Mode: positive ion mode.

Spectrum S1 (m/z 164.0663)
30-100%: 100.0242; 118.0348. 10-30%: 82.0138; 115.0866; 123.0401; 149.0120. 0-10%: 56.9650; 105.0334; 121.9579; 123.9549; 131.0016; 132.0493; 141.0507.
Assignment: No confident match or formula. Elutes at 368 s.

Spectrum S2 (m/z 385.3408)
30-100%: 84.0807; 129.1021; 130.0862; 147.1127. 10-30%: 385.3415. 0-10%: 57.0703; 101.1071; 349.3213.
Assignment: [M+H]+, C22H44N2O3, CCCCCCCCCCCCCCCC(=O)NC(CCCCN)C(=O)O, Lys-C16:0 [level 2] Ambiguous: CCCCCCCCCCCCCCCC(=O)NCCCCC(N)C(=O)O fits too. Belongs to Organic acids and derivatives > Carboxylic acids and derivatives. Elutes at 372 s.

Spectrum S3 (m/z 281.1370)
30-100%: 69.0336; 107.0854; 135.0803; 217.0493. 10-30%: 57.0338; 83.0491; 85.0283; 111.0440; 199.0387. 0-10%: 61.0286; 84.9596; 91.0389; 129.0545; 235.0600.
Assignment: The ion is C15H21O5+. Confidence 0.99. Elutes at 375 s.

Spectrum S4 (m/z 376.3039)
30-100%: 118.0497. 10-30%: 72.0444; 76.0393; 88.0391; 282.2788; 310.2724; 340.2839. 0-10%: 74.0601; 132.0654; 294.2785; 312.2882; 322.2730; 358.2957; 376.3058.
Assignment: Ion C20H42NO5+, likely [M+H]+ of C20H41NO5; structure open. Class: Carboxylic acids and derivatives. Confidence 1.00. Elutes at 378 s.
Structure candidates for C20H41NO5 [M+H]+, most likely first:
19% CCCCCCCCCCCCCCC(O)C(O)C(CO)NCC(=O)O (in silico)
81% something else

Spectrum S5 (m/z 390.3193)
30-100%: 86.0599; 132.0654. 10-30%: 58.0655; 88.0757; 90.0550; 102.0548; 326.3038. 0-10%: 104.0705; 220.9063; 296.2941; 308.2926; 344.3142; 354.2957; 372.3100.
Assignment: Ion C21H44NO5+, likely [M+H]+ of C21H43NO5; structure open. Confidence 0.97. Elutes at 380 s.
Structure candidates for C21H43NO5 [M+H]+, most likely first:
18% CCCCCCCCCCCCCCC(O)C(O)C(CO)NC(C)C(=O)O (in silico)
82% something else

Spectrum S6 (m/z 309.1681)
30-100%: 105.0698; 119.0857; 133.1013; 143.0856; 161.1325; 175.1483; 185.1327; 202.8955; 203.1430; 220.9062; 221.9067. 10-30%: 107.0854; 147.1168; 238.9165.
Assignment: The ion is C17H25O5+. Confidence 0.99. Elutes at 385 s.

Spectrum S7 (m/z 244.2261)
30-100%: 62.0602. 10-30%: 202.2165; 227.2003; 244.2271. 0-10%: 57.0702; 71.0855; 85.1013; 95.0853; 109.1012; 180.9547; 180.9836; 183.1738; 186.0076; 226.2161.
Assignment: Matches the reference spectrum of N-lauroylethanolamine. Formula C14H29NO2, ion [M+H]+, structure CCCCCCCCCCCC(=O)NCCO. In shorthand, NAE 12:0. Chain, branch and double-bond positions are not determined. Class: Organic nitrogen compounds / Organonitrogen compounds. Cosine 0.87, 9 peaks. Elutes at 386 s.

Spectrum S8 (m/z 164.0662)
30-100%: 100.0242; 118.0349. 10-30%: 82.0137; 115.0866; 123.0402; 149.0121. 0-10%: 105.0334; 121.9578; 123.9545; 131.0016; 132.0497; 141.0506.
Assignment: Not annotated. Elutes at 386 s.

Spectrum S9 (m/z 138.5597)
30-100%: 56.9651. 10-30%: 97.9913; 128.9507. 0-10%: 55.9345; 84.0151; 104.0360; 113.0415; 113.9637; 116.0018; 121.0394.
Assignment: No confident match or formula. Elutes at 389 s.

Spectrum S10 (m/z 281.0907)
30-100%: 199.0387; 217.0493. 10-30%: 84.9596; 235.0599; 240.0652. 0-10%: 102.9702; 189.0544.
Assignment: No confident match or formula. Elutes at 389 s.

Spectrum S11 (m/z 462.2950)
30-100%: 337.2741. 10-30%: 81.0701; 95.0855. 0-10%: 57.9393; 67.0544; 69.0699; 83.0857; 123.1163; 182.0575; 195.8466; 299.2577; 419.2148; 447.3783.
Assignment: The ion is C23H45NO6P+. Confidence 0.96. Elutes at 392 s.

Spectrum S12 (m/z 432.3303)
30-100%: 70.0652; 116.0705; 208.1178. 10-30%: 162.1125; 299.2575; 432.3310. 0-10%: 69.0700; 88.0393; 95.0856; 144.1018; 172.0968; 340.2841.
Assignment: Best ion formula, uncertain: C23H46NO6+. Confidence 0.57. Elutes at 397 s.

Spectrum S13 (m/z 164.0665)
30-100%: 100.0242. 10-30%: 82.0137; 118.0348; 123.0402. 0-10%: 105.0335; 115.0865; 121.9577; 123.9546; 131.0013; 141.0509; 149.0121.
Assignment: No confident match or formula. Elutes at 397 s.

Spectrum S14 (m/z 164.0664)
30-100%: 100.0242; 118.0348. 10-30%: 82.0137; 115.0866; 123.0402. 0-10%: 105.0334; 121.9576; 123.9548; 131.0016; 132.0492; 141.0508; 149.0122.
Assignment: Unassigned. Elutes at 403 s.

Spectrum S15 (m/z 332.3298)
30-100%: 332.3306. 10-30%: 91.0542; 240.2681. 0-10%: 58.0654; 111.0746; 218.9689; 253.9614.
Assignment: The ion is C23H42N+. Class: Benzene and substituted derivatives. Confidence 1.00. Elutes at 409 s.

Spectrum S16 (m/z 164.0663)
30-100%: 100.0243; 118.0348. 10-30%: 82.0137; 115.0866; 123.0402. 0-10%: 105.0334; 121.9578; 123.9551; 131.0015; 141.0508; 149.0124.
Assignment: Not annotated. Elutes at 415 s.

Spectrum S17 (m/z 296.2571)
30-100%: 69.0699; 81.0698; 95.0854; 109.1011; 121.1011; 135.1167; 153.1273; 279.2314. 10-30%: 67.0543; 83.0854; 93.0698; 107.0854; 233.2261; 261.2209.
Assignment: The ion is C18H34NO2+. Confidence 1.00. Elutes at 424 s.

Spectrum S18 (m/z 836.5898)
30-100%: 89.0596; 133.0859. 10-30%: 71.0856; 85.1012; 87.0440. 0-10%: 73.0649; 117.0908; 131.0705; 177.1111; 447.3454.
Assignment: Ion C40H86NO16+, likely [M+NH4]+ of C40H82O16; structure open. Class: Organooxygen compounds. Confidence 0.91. Elutes at 429 s.
Structure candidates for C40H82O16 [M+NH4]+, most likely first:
48% CCCCCCCCCCOCCOCCOCCOCCOCCOCCOCCOCCOCCOCCOCCOCCOCCOCCOCCO
52% something else

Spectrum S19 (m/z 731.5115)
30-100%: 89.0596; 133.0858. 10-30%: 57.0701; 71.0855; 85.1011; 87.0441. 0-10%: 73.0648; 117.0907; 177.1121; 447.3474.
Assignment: The ion is C36H75O14+. Class: Organooxygen compounds. Confidence 0.95. Elutes at 430 s.

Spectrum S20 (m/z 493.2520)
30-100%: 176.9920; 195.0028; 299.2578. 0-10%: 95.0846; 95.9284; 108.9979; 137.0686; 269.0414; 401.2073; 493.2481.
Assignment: Lipid LPG 15:0 (C21H43O9P, [M+Na]+); chains and positions are not fixed. Confidence 0.94. Elutes at 440 s.

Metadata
Organism or sample type: Elephas maximus
Mass spectrometer: Q Exactive
Sample: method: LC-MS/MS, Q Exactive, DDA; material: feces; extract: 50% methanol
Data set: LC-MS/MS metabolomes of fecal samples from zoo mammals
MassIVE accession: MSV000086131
